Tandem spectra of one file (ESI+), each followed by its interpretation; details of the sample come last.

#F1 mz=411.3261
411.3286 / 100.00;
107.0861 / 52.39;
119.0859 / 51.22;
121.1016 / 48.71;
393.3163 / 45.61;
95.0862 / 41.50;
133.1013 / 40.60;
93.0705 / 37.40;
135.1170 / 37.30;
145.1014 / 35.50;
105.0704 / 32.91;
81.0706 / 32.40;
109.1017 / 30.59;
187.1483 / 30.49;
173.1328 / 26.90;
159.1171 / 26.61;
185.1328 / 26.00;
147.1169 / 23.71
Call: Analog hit: Protopanaxatriol | CC(C)=CCCC(C)(O)C1CCC2(C)C1C(O)CC1C3(C)CCC(O)C(C)(C)C3C(O)CC12C | [M+H-2H2O]+ | delta -30.0470 | -C2H6. That gives C28H43O2+. The scaffold is a hypothesis. CE 27.5.
Peak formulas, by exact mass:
- 411.3286 precursor
- 393.3163 C28H41O+ (loss of H2O)
- 187.1483 C14H19+
- 185.1328 C14H17+
- 173.1328 C13H17+
- 159.1171 C12H15+
- 147.1169 C11H15+
- 145.1014 C11H13+
- 135.1170 C10H15+
- 133.1013 C10H13+
- 121.1016 C9H13+
- 119.0859 C9H11+
- 109.1017 C8H13+
- 107.0861 C8H11+
- 105.0704 C8H9+
- 95.0862 C7H11+
- 93.0705 C7H9+
- 81.0706 C6H9+

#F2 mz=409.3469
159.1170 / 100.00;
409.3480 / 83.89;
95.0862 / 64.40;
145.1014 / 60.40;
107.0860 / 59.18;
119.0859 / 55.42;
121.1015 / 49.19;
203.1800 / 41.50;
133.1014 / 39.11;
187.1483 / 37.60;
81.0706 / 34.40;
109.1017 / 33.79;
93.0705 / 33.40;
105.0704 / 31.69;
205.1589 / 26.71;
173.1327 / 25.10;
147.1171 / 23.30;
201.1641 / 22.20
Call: Ion formula C29H45O+; adduct and structure open. CE 27.5.
Peak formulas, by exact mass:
- 409.3480 precursor
- 205.1589 C14H21O+
- 203.1800 C15H23+
- 201.1641 C15H21+
- 187.1483 C14H19+
- 173.1327 C13H17+
- 159.1170 C12H15+
- 147.1171 C11H15+
- 145.1014 C11H13+
- 133.1014 C10H13+
- 121.1015 C9H13+
- 119.0859 C9H11+
- 109.1017 C8H13+
- 107.0860 C8H11+
- 105.0704 C8H9+
- 95.0862 C7H11+
- 93.0705 C7H9+
- 81.0706 C6H9+

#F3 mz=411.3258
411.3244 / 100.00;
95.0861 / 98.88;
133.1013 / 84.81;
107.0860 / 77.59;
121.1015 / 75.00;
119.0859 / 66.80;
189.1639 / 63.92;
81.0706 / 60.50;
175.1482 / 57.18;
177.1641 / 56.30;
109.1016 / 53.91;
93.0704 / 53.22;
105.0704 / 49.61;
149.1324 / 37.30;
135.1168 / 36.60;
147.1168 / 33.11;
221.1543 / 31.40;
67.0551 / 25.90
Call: Ion formula C28H43O2+; adduct and structure open. CE 27.5.
Candidates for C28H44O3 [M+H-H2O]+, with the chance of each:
- CC1CCCC2(C(=O)O)CCC3(C)C(=CCC4C5(C)CCC(O)C(C)C5CCC43C)C12, p=0.06
- CC1CCC2(C(=O)O)CCC3(C)C(=CCC4C5(C)CCC(O)CC5CCC43C)C2C1C, p=0.04
- other, p=0.90
Peak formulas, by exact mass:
- 411.3244 precursor
- 221.1543 C14H21O2+
- 189.1639 C14H21+
- 177.1641 C13H21+
- 175.1482 C13H19+
- 149.1324 C11H17+
- 147.1168 C11H15+
- 135.1168 C10H15+
- 133.1013 C10H13+
- 121.1015 C9H13+
- 119.0859 C9H11+
- 109.1016 C8H13+
- 107.0860 C8H11+
- 105.0704 C8H9+
- 95.0861 C7H11+
- 93.0704 C7H9+
- 81.0706 C6H9+
- 67.0551 C5H7+

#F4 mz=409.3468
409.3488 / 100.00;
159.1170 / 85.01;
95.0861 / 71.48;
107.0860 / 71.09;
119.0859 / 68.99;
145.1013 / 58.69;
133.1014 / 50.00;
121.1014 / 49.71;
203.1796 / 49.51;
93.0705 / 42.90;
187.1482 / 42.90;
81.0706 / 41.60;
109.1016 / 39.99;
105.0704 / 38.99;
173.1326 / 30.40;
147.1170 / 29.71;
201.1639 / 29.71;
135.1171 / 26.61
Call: Ion formula C29H45O+; adduct and structure open. CE 27.5.
Peak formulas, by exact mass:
- 409.3488 precursor
- 203.1796 C15H23+
- 201.1639 C15H21+
- 187.1482 C14H19+
- 173.1326 C13H17+
- 159.1170 C12H15+
- 147.1170 C11H15+
- 145.1013 C11H13+
- 135.1171 C10H15+
- 133.1014 C10H13+
- 121.1014 C9H13+
- 119.0859 C9H11+
- 109.1016 C8H13+
- 107.0860 C8H11+
- 105.0704 C8H9+
- 95.0861 C7H11+
- 93.0705 C7H9+
- 81.0706 C6H9+

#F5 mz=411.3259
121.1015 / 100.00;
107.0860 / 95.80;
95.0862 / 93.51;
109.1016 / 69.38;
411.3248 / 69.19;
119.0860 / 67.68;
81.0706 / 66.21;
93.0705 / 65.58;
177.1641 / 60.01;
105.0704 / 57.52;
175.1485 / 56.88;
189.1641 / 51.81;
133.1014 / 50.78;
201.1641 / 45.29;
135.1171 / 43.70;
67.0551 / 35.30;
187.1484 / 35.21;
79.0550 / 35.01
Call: Level 3: related to the [M+H-H2O]+ ion of enoxolone, CC1(C(=O)O)CCC2(C)CCC3(C)C(=CC(=O)C4C5(C)CCC(O)C(C)(C)C5CCC43C)C2C1, with -C2H2O (-42.0106 Da). That gives C28H43O2+. The scaffold is a hypothesis. CE 27.5.
Peak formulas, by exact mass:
- 411.3248 precursor
- 201.1641 C15H21+
- 189.1641 C14H21+
- 187.1484 C14H19+
- 175.1485 C13H19+
- 135.1171 C10H15+
- 133.1014 C10H13+
- 121.1015 C9H13+
- 119.0860 C9H11+
- 109.1016 C8H13+
- 107.0860 C8H11+
- 105.0704 C8H9+
- 95.0862 C7H11+
- 93.0705 C7H9+
- 81.0706 C6H9+
- 79.0550 C6H7+
- 67.0551 C5H7+

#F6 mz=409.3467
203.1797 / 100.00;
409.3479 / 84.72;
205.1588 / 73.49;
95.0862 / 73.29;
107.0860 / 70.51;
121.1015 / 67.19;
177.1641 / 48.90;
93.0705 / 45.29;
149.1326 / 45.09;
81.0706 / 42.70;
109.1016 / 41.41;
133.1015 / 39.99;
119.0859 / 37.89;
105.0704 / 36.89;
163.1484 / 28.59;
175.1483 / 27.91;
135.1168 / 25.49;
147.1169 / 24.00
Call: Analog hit: Katonic acid | CC1(C(=O)O)CCC2(C)CCC3(C)C(=CCC4C5(C)CCC(O)C(C)(C)C5CCC43C)C2C1 | [M+H-H2O]+ | delta -30.0106 | -CH2O. That gives C29H45O+. Treat the relationship as a lead only. CE 27.5.
Peak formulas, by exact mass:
- 409.3479 precursor
- 205.1588 C14H21O+
- 203.1797 C15H23+
- 177.1641 C13H21+
- 175.1483 C13H19+
- 163.1484 C12H19+
- 149.1326 C11H17+
- 147.1169 C11H15+
- 135.1168 C10H15+
- 133.1015 C10H13+
- 121.1015 C9H13+
- 119.0859 C9H11+
- 109.1016 C8H13+
- 107.0860 C8H11+
- 105.0704 C8H9+
- 95.0862 C7H11+
- 93.0705 C7H9+
- 81.0706 C6H9+

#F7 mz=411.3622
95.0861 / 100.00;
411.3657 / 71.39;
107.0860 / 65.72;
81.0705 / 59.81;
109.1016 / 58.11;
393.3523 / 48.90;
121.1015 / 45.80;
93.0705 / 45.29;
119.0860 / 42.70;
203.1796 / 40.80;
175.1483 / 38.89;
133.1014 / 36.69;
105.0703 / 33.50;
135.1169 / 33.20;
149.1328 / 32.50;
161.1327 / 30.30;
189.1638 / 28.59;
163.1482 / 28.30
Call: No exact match. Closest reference: Katonic acid methyl ester, COC(=O)C1(C)CCC2(C)CCC3(C)C(=CCC4C5(C)CCC(O)C(C)(C)C5CCC43C)C2C1 ([M+H-H2O]+ 453.3727), shifted by -42.0106 (-C2H2O). That gives C29H47O+. CE 27.5.
Peak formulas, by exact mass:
- 411.3657 precursor
- 393.3523 C29H45+ (loss of H2O)
- 203.1796 C15H23+
- 189.1638 C14H21+
- 175.1483 C13H19+
- 163.1482 C12H19+
- 161.1327 C12H17+
- 149.1328 C11H17+
- 135.1169 C10H15+
- 133.1014 C10H13+
- 121.1015 C9H13+
- 119.0860 C9H11+
- 109.1016 C8H13+
- 107.0860 C8H11+
- 105.0703 C8H9+
- 95.0861 C7H11+
- 93.0705 C7H9+
- 81.0705 C6H9+

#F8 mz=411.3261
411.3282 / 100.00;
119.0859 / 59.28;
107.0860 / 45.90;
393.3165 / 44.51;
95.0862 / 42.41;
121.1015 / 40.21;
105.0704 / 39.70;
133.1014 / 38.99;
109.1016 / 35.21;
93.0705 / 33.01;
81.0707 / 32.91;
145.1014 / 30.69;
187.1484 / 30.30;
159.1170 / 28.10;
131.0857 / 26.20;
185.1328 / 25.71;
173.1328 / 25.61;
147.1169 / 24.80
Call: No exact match. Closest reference: enoxolone, CC1(C(=O)O)CCC2(C)CCC3(C)C(=CC(=O)C4C5(C)CCC(O)C(C)(C)C5CCC43C)C2C1 ([M+H-H2O]+ 453.3363), shifted by -42.0106 (-C2H2O). Ion formula C28H43O2+. The link is tentative. CE 27.5.
Peak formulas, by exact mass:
- 411.3282 precursor
- 393.3165 C28H41O+ (loss of H2O)
- 187.1484 C14H19+
- 185.1328 C14H17+
- 173.1328 C13H17+
- 159.1170 C12H15+
- 147.1169 C11H15+
- 145.1014 C11H13+
- 133.1014 C10H13+
- 131.0857 C10H11+
- 121.1015 C9H13+
- 119.0859 C9H11+
- 109.1016 C8H13+
- 107.0860 C8H11+
- 105.0704 C8H9+
- 95.0862 C7H11+
- 93.0705 C7H9+
- 81.0707 C6H9+

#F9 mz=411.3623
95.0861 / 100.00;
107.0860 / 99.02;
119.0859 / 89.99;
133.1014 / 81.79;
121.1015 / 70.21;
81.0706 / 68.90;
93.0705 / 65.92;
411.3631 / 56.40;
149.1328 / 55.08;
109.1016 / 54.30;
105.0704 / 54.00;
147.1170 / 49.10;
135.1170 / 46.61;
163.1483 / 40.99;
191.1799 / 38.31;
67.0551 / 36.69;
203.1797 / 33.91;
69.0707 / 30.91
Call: Ion formula C29H47O+; adduct and structure open. Likely class: Prenol lipids. CE 27.5.
Peak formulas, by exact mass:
- 411.3631 precursor
- 203.1797 C15H23+
- 191.1799 C14H23+
- 163.1483 C12H19+
- 149.1328 C11H17+
- 147.1170 C11H15+
- 135.1170 C10H15+
- 133.1014 C10H13+
- 121.1015 C9H13+
- 119.0859 C9H11+
- 109.1016 C8H13+
- 107.0860 C8H11+
- 105.0704 C8H9+
- 95.0861 C7H11+
- 93.0705 C7H9+
- 81.0706 C6H9+
- 69.0707 C5H9+
- 67.0551 C5H7+

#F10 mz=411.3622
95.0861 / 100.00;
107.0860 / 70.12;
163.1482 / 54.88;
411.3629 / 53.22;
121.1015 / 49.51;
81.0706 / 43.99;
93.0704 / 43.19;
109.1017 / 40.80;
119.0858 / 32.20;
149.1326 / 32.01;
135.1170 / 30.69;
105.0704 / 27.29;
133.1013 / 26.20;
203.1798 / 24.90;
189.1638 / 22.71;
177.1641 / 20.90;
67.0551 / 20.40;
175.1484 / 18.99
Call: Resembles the [M+H-H2O]+ spectrum of Katonic acid methyl ester (COC(=O)C1(C)CCC2(C)CCC3(C)C(=CCC4C5(C)CCC(O)C(C)(C)C5CCC43C)C2C1, m/z 453.3727); the precursor differs by -C2H2O. Ion formula C29H47O+. CE 27.5.
Peak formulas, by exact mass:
- 411.3629 precursor
- 203.1798 C15H23+
- 189.1638 C14H21+
- 177.1641 C13H21+
- 175.1484 C13H19+
- 163.1482 C12H19+
- 149.1326 C11H17+
- 135.1170 C10H15+
- 133.1013 C10H13+
- 121.1015 C9H13+
- 119.0858 C9H11+
- 109.1017 C8H13+
- 107.0860 C8H11+
- 105.0704 C8H9+
- 95.0861 C7H11+
- 93.0704 C7H9+
- 81.0706 C6H9+
- 67.0551 C5H7+

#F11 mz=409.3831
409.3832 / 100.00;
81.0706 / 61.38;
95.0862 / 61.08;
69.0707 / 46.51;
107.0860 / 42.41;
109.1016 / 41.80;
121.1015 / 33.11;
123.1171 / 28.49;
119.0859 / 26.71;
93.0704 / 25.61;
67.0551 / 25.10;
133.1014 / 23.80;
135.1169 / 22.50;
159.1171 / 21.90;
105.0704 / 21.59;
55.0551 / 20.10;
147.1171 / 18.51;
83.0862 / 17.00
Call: Ion formula C30H49+; adduct and structure open. CE 27.5.
Peak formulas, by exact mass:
- 409.3832 precursor
- 159.1171 C12H15+
- 147.1171 C11H15+
- 135.1169 C10H15+
- 133.1014 C10H13+
- 123.1171 C9H15+
- 121.1015 C9H13+
- 119.0859 C9H11+
- 109.1016 C8H13+
- 107.0860 C8H11+
- 105.0704 C8H9+
- 95.0862 C7H11+
- 93.0704 C7H9+
- 83.0862 C6H11+
- 81.0706 C6H9+
- 69.0707 C5H9+
- 67.0551 C5H7+
- 55.0551 C4H7+

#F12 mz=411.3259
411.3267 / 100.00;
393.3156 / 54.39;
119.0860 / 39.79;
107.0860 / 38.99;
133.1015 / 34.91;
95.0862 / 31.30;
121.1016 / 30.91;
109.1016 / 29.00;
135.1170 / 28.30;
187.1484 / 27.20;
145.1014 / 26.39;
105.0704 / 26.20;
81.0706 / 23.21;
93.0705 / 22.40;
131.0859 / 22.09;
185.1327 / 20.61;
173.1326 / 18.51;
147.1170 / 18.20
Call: Level 3: related to the [M+H-2H2O]+ ion of Protopanaxatriol, CC(C)=CCCC(C)(O)C1CCC2(C)C1C(O)CC1C3(C)CCC(O)C(C)(C)C3C(O)CC12C, with -C2H6 (-30.0470 Da). Ion formula C28H43O2+. The link is tentative. CE 27.5.
Peak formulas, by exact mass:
- 411.3267 precursor
- 393.3156 C28H41O+ (loss of H2O)
- 187.1484 C14H19+
- 185.1327 C14H17+
- 173.1326 C13H17+
- 147.1170 C11H15+
- 145.1014 C11H13+
- 135.1170 C10H15+
- 133.1015 C10H13+
- 131.0859 C10H11+
- 121.1016 C9H13+
- 119.0860 C9H11+
- 109.1016 C8H13+
- 107.0860 C8H11+
- 105.0704 C8H9+
- 95.0862 C7H11+
- 93.0705 C7H9+
- 81.0706 C6H9+

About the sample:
Species named by the depositors: Rosa multiflora
MS platform: Q Exactive
Project: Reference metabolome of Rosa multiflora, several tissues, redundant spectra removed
